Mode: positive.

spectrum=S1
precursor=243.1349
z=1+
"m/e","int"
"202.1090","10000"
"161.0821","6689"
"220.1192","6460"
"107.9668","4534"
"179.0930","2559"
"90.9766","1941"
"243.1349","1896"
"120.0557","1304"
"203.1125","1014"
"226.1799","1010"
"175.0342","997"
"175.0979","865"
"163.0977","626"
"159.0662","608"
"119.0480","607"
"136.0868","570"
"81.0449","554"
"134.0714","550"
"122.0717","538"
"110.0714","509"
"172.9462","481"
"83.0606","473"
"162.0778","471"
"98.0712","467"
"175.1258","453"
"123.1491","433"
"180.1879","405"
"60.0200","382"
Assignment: The ion is C12H15N6+. This ion alone may not settle the call. Retention time: 472 s.
Peak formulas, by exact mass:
  243.1349 C12H15N6+ (precursor)
  202.1090 C10H12N5+
  175.0979 C9H11N4+
  163.0977 C8H11N4+
  162.0778 C7H8N5+
  161.0821 C8H9N4+
  159.0662 C8H7N4+
  136.0868 C7H10N3+
  134.0714 C7H8N3+
  122.0717 C6H8N3+
  120.0557 C6H6N3+
  110.0714 C5H8N3+
  98.0712 C4H8N3+
  83.0606 C4H7N2+
  81.0449 C4H5N2+

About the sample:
Species: Homo sapiens
Acquired on: Q Exactive
Preparation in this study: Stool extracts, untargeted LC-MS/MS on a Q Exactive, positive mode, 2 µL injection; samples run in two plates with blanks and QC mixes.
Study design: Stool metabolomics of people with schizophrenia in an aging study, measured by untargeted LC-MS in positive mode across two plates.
Sample metadata: clinical group: schizophrenia; method: positive mode, Q Exactive; material: stool
Data set: Schizophrenia and aging study
